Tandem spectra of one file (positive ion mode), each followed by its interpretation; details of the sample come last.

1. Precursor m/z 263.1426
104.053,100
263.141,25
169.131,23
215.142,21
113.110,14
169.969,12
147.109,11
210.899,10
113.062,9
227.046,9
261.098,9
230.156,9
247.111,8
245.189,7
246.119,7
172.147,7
Ion C11H23N2O3S+, likely [M+H]+ of C11H22N2O3S; structure open. Class: Carboxylic acids and derivatives. It comes off at 1.8 min.
Fragment ions: 104.053: C4H10NS+ (loss of C7H13NO3); 247.111: C10H19N2O3S+ (loss of CH4); 263.141: C11H23N2O3S+ precursor
Structure candidates for C11H22N2O3S [M+H]+, most likely first: methionylisoleucine, CCC(C)C(NC(=O)C(N)CCSC)C(=O)O 29%; Met-Leu, CSCCC(N)C(=O)NC(CC(C)C)C(=O)O 25%; none of these 46%

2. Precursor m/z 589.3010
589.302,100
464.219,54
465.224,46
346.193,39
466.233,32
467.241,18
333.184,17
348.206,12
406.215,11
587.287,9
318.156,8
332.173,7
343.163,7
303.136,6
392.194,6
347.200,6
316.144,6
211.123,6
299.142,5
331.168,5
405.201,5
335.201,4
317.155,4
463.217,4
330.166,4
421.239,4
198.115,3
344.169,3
Ion C33H41N4O6+, likely [M+H]+ of C33H40N4O6; structure open. Class: Tetrapyrroles and derivatives. It comes off at 3.1 min.
Fragment ions: 211.123: C14H15N2+; 299.142: C22H19O+; 303.136: C21H19O2+; 316.144: C20H18N3O+; 317.155: C22H21O2+; 318.156: C17H22N2O4+•; 330.166: C14H24N3O6+; 331.168: C23H23O2+; 332.173: C18H24N2O4+•; 333.184: C23H25O2+; 335.201: C23H27O2+; 343.163: C19H23N2O4+; 347.200: C24H27O2+; 348.206: C22H26N3O+; 392.194: C20H28N2O6+•; 405.201: C21H29N2O6+ (loss of C12H12N2); 406.215: C29H28NO+ (loss of C4H13N3O5); 465.224: C28H33O6+ (loss of C5H8N4); 466.233: C26H32N3O5+ (loss of C7H9NO); 589.302: C33H41N4O6+ precursor
Structure candidates for C33H40N4O6 [M+H]+, most likely first: CC=C1C(=Cc2[nH]c(C=C3N=C(CC4NC(=O)C(CC)=C4C)C(C)=C3CCC(=O)O)c(CCC(=O)O)c2C)NC(=O)C1C (in silico) 11%; none of these 89%

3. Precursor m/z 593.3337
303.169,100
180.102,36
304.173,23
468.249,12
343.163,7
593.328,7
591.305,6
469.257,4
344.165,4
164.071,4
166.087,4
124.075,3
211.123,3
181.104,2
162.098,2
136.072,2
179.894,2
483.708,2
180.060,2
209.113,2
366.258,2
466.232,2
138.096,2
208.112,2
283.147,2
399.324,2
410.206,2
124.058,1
Ion C33H45N4O6+, likely [M+H]+ of C33H44N4O6; structure open. Class: Tetrapyrroles and derivatives. It comes off at 3.6 min.
Fragment ions: 180.102: C10H14NO2+; 303.169: C17H23N2O3+; 343.163: C19H23N2O4+; 344.165: C23H22NO2+; 468.249: C26H34N3O5+ (loss of C7H11NO); 469.257: C28H37O6+ (loss of C5H8N4); 593.328: C33H45N4O6+ precursor
Structure candidates for C33H44N4O6 [M+H]+, most likely first: Urobilinogen, CCC1=C(C)C(Cc2[nH]c(Cc3[nH]c(CC4NC(=O)C(C)=C4CC)c(C)c3CCC(=O)O)c(CCC(=O)O)c2C)NC1=O 47%; CCC1=C(C)C(Cc2[nH]c(Cc3[nH]c(CC4NC(=O)C(CC)=C4C)c(C)c3CCC(=O)O)c(CCC(=O)O)c2C)NC1=O 14%; none of these 39%

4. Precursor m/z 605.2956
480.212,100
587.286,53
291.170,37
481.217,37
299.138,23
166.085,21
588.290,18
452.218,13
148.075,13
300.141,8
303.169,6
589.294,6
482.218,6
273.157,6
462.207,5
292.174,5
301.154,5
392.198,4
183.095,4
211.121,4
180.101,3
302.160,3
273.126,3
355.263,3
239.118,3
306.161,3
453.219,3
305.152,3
Ion C33H41N4O7+, likely [M+H]+ of C33H40N4O7; structure open. Class: Tetrapyrroles and derivatives. It comes off at 3.1 min.
Fragment ions: 148.075: C9H10NO+; 166.085: C9H12NO2+; 291.170: C16H23N2O3+; 299.138: C17H19N2O3+; 301.154: C17H21N2O3+; 303.169: C17H23N2O3+; 452.218: C25H30N3O5+ (loss of C8H11NO2); 462.207: C31H28NO3+ (loss of C2H13N3O4); 480.212: C26H30N3O6+ (loss of C7H11NO); 587.286: C33H39N4O6+ (loss of H2O)

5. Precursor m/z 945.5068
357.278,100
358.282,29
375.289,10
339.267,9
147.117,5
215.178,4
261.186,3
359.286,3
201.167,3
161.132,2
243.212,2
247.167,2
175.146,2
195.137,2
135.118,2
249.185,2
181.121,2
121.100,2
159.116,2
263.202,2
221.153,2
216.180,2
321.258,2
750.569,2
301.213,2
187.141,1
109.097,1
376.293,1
Ion formula C48H81O14S2+; adduct and structure open. Class: Steroids and steroid derivatives. It comes off at 3.4 min.
Fragment ions: 147.117: C11H15+; 339.267: C24H35O+; 357.278: C24H37O2+; 375.289: C24H39O3+
Structure candidates for C24H40O7S [2M+H]+, most likely first: Ursodeoxycholic acid 3-sulfate, CC(CCC(=O)O)C1CCC2C3C(O)CC4CC(OS(=O)(=O)O)CCC4(C)C3CCC12C 13%; CC(CCC(=O)O)C1CCC2C3CCC4CC(OS(=O)(=O)O)CCC4(C)C3CC(O)C12C 12%; deoxycholic acid 12-sulfate, CC(CCC(=O)O)C1CCC2C3CCC4CC(O)CCC4(C)C3CC(OS(=O)(=O)O)C12C 6%; Chenodeoxycholic acid sulfate, CC(CCC(=O)O)C1CCC2C3C(OS(=O)(=O)O)CC4CC(O)CCC4(C)C3CCC12C 4%; none of these 65%

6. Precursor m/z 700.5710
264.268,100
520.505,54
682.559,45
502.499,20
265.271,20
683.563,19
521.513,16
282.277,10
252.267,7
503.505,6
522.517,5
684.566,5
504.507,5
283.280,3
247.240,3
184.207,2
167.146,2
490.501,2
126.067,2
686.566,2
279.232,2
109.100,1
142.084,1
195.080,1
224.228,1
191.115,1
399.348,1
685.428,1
Fragments are those of a hexosylceramide. Mass fits HexCer 18:1;O2/16:0, C40H77NO8, as [M+H]+. It comes off at 8.6 min.
Fragment ions: 252.267: C17H34N+; 264.268: C18H34N+; 282.277: C18H36NO+; 502.499: C34H64NO+ (loss of C6H14O7); 520.505: C34H66NO2+ (loss of C6H12O6); 682.559: C40H76NO7+ (loss of H2O)

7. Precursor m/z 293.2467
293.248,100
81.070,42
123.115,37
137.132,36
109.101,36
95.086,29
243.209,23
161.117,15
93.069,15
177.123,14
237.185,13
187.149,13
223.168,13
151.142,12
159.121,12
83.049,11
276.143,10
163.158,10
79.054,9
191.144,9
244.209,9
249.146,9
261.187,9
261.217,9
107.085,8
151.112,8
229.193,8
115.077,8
Ion formula C19H33O2+; adduct and structure open. It comes off at 7.1 min.
Fragment ions: 79.054: C6H7+; 81.070: C6H9+; 83.049: C5H7O+; 93.069: C7H9+; 95.086: C7H11+ (loss of C12H22O2); 107.085: C8H11+ (loss of C11H22O2); 109.101: C8H13+ (loss of C11H20O2); 137.132: C10H17+ (loss of C9H16O2); 151.112: C10H15O+ (loss of C9H18O); 191.144: C13H19O+ (loss of C6H14O); 223.168: C14H23O2+ (loss of C5H10); 237.185: C15H25O2+ (loss of C4H8); 243.209: C18H27+ (loss of CH6O2); 293.248: C19H33O2+ precursor

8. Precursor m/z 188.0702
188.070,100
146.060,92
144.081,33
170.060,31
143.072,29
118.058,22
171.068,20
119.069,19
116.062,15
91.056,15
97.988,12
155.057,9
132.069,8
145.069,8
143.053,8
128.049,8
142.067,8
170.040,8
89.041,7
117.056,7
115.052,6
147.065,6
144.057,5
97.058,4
Ion formula C11H10NO2+; adduct and structure open. It comes off at 0.9 min.
Fragment ions: 116.062: C9H8+•; 128.049: C9H6N+ (loss of C2H4O2); 143.072: C10H9N+•; 144.081: C10H10N+ (loss of CO2); 146.060: C9H8NO+ (loss of C2H2O); 170.060: C11H8NO+ (loss of H2O); 171.068: C11H9NO+•; 188.070: C11H10NO2+ precursor

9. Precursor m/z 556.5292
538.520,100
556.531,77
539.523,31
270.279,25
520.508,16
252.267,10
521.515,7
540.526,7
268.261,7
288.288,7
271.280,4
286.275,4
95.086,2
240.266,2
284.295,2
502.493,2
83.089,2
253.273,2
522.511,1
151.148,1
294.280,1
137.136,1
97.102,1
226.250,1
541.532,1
Ion C34H70NO4+, likely [M+H]+ of C34H69NO4; structure open. Class: Sphingolipids. It comes off at 8.9 min.
Fragment ions: 252.267: C17H34N+; 268.261: C17H34NO+; 270.279: C17H36NO+; 288.288: C17H38NO2+; 520.508: C34H66NO2+ (loss of 2 H2O); 538.520: C34H68NO3+ (loss of H2O); 556.531: C34H70NO4+ precursor

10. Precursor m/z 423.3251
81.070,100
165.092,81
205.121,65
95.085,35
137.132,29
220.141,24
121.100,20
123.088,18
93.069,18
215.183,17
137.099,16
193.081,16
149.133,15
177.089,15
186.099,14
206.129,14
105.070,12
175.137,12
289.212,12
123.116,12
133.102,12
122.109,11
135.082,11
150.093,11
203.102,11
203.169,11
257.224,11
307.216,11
Ion formula C29H43O2+; adduct and structure open. Class: Prenol lipids. It comes off at 8.2 min.
Fragment ions: 81.070: C6H9+; 93.069: C7H9+; 95.085: C7H11+; 105.070: C8H9+; 121.100: C9H13+; 123.116: C9H15+; 137.132: C10H17+; 149.133: C11H17+; 165.092: C10H13O2+; 205.121: C13H17O2+; 206.129: C13H18O2+•
Structure candidates, most likely first: Vatiquinone, CC(C)=CCCC(C)=CCCC(C)=CCCC(C)(O)CCC1=C(C)C(=O)C(C)=C(C)C1=O as [M+H-H2O]+ 46%; CC(C)=CCCC(C)=CC=CC(C)=CCCC1(C)CCc2c(C)c(O)c(C)c(C)c2O1 as [M+H]+ 13%; none of these 41%

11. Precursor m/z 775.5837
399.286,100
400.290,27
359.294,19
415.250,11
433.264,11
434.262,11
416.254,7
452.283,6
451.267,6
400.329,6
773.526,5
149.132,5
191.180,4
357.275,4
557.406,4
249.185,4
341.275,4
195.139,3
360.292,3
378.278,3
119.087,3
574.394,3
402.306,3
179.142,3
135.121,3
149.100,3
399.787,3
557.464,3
Ion formula C48H80NaO6+; adduct and structure open. It comes off at 5.2 min.
Fragment ions: 149.132: C11H17+; 191.180: C14H23+; 359.294: C24H39O2+; 434.262: C23H39NaO6+•

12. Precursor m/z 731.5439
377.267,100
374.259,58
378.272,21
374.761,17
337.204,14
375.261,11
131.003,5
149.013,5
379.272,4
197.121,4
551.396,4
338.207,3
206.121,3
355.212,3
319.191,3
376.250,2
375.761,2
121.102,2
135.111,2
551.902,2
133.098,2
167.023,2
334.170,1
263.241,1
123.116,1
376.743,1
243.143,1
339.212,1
Ion formula C42H76NaO8+; adduct and structure open. It comes off at 5.9 min.

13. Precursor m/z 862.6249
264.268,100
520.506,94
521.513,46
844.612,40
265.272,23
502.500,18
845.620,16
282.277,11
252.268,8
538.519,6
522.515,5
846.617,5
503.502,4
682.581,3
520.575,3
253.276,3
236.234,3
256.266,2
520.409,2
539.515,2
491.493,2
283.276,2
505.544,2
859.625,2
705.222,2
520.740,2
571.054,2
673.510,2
Hex2Cer 18:1;O2/16:0, C46H87NO13, [M+H]+ (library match). Class: dihexosylceramide. It comes off at 8.2 min.
Fragment ions: 252.268: C17H34N+; 264.268: C18H34N+; 502.500: C34H64NO+; 520.506: C34H66NO2+; 538.519: C34H68NO3+; 844.612: C46H86NO12+ (loss of H2O); 845.620: C46H87NO12+•

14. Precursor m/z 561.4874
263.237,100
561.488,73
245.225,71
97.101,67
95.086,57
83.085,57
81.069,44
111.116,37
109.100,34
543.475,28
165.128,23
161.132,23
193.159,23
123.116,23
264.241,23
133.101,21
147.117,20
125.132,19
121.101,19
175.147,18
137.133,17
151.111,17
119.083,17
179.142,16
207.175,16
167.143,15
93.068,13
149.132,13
Ion formula C36H65O4+; adduct and structure open. Class: Fatty Acyls. It comes off at 6.4 min.
Fragment ions: 81.069: C6H9+; 83.085: C6H11+; 95.086: C7H11+; 97.101: C7H13+; 111.116: C8H15+; 121.101: C9H13+; 123.116: C9H15+; 125.132: C9H17+; 133.101: C10H13+; 137.133: C10H17+; 147.117: C11H15+; 149.132: C11H17+; 151.111: C10H15O+; 161.132: C12H17+; 165.128: C11H17O+; 167.143: C11H19O+; 175.147: C13H19+; 179.142: C12H19O+; 193.159: C13H21O+; 207.175: C14H23O+; 245.225: C18H29+; 263.237: C18H31O+; 543.475: C36H63O3+ (loss of H2O); 561.488: C36H65O4+ precursor

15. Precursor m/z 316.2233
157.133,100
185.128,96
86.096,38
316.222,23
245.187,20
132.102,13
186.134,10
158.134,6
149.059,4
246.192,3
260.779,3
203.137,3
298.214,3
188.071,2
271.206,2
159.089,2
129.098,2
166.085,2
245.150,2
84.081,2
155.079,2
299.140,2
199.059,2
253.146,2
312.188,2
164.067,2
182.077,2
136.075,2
Ion C15H30N3O4+, likely [M+H]+ of C15H29N3O4; structure open. It comes off at 2.5 min.
Fragment ions: 86.096: C5H12N+; 132.102: C6H14NO2+ (loss of C9H16N2O2); 149.059: C9H9O2+ (loss of C6H21N3O2); 157.133: C8H17N2O+ (loss of C7H13NO3); 185.128: C9H17N2O2+ (loss of C6H13NO2); 245.187: C15H23N3+•
Structure candidates for C15H29N3O4 [M+H]+, most likely first: Ala-Ile-Ile, CCC(C)C(NC(=O)C(NC(=O)C(C)N)C(C)CC)C(=O)O 8%; Ala-Ile-Leu, CCC(C)C(NC(=O)C(C)N)C(=O)NC(CC(C)C)C(=O)O 6%; Ala-Leu-Ile, CCC(C)C(NC(=O)C(CC(C)C)NC(=O)C(C)N)C(=O)O 5%; Ala-Leu-Leu, CC(C)CC(NC(=O)C(CC(C)C)NC(=O)C(C)N)C(=O)O 3%; none of these 78%

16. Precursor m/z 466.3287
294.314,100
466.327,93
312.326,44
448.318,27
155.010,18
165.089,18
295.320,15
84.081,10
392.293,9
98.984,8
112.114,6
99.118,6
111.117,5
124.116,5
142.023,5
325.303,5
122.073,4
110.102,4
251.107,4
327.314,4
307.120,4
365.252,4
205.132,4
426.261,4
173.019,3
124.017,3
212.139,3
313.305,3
Tentative: LPE O-18:1 (C23H48NO6P, [M+H]+). Compound class: ether lysophosphatidylethanolamine. It comes off at 5.6 min.
Fragment ions: 84.081: C5H10N+; 98.984: H4O4P+; 155.010: C3H8O5P+; 294.314: C20H40N+ (loss of C3H9O6P); 312.326: C20H42NO+ (loss of C3H7O5P); 392.293: C20H43NO4P+ (loss of C3H6O2); 466.327: C23H49NO6P+ precursor

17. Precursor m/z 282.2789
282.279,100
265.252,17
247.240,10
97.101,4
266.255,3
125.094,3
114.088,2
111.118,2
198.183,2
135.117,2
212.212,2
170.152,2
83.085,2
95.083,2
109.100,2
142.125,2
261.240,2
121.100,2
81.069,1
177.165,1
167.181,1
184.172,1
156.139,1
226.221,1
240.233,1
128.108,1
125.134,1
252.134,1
Ion formula C18H36NO+; adduct and structure open. It comes off at 6.4 min.
Fragment ions: 81.069: C6H9+; 83.085: C6H11+ (loss of C12H25NO); 97.101: C7H13+ (loss of C11H23NO); 121.100: C9H13+ (loss of C9H23NO); 135.117: C10H15+ (loss of C8H21NO); 156.139: C9H18NO+ (loss of C9H18); 240.233: C15H30NO+ (loss of C3H6); 247.240: C18H31+ (loss of H2O + NH3); 265.252: C18H33O+ (loss of NH3); 282.279: C18H36NO+ precursor

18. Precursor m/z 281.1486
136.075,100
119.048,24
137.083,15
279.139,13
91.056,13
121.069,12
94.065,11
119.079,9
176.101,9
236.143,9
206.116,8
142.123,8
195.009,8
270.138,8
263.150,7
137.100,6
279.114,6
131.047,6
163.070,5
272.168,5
Ion C14H21N2O4+, likely [M+H]+ of C14H20N2O4; structure open. It comes off at 0.6 min.
Fragment ions: 94.065: C6H8N+ (loss of C8H13NO4); 119.048: C8H7O+ (loss of C6H14N2O3); 136.075: C8H10NO+ (loss of C6H11NO3); 137.083: C8H11NO+•; 142.123: C8H16NO+ (loss of C6H5NO3); 163.070: C5H11N2O4+ (loss of C9H10); 206.116: C12H16NO2+ (loss of C2H5NO2)
Structure candidates for C14H20N2O4 [M+H]+, most likely first: Tyrosyl-Valine, CC(C)C(NC(=O)C(N)Cc1ccc(O)cc1)C(=O)O 15%; CCCC(NC(=O)C(N)Cc1ccc(O)cc1)C(=O)O (in silico) 8%; none of these 77%

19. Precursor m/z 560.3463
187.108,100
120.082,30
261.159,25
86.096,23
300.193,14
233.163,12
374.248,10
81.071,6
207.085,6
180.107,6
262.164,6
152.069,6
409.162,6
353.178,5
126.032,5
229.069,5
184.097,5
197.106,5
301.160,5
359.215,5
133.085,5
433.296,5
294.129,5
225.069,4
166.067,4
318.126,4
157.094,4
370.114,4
No annotation. It comes off at 2.7 min.

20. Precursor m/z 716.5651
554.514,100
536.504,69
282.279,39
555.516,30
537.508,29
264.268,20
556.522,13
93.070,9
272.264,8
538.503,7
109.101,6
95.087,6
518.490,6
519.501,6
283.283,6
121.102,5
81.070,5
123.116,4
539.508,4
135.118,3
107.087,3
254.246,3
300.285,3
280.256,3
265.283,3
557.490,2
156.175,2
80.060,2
Lipid HexCer 34:0;O4 (C40H79NO10, [M+H-H2O]+); chains and positions are not fixed. It comes off at 8.2 min.
Fragment ions: 81.070: C6H9+; 93.070: C7H9+; 109.101: C8H13+; 264.268: C18H34N+; 282.279: C18H36NO+; 518.490: C34H64NO2+ (loss of C6H14O7); 536.504: C34H66NO3+ (loss of C6H12O6); 554.514: C34H68NO4+ (loss of C6H10O5); 556.522: C38H68O2+•

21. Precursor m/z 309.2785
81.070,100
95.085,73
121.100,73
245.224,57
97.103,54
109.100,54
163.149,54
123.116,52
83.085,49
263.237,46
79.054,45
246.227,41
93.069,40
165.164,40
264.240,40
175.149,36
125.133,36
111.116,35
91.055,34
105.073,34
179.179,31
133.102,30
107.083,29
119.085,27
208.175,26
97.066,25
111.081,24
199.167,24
Ion formula C20H37O2+; adduct and structure open. Class: Fatty Acyls. It comes off at 6.4 min.
Fragment ions: 79.054: C6H7+; 81.070: C6H9+; 83.085: C6H11+; 91.055: C7H7+; 93.069: C7H9+; 95.085: C7H11+; 111.081: C7H11O+ (loss of C13H26O); 111.116: C8H15+ (loss of C12H22O2); 119.085: C9H11+ (loss of C11H26O2); 121.100: C9H13+ (loss of C11H24O2); 123.116: C9H15+ (loss of C11H22O2); 125.133: C9H17+ (loss of C11H20O2); 133.102: C10H13+ (loss of C10H24O2); 165.164: C12H21+ (loss of C8H16O2); 179.179: C13H23+ (loss of C7H14O2); 263.237: C18H31O+ (loss of C2H6O)

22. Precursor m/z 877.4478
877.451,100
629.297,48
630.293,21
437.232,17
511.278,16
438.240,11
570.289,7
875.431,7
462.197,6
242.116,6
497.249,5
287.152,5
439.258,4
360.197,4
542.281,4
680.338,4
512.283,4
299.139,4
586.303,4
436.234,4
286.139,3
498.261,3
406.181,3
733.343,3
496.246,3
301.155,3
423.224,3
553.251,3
No annotation. It comes off at 3.3 min.

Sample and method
Source: Homo sapiens
Acquired on: maXis
Study design: Fecal samples from a twin cohort were analysed by untargeted LC-MS to find non-invasive biomarkers of disease severity in non-alcoholic fatty liver disease. Healthy participants are compared with people with liver cirrhosis.
Sample metadata: extract: methanol-water (1:1); material: feces; clinical group: healthy; method: reverse phase C18, ESI positive, maXis II
Study: twin study
Tags: fecal, NAFLD, twins
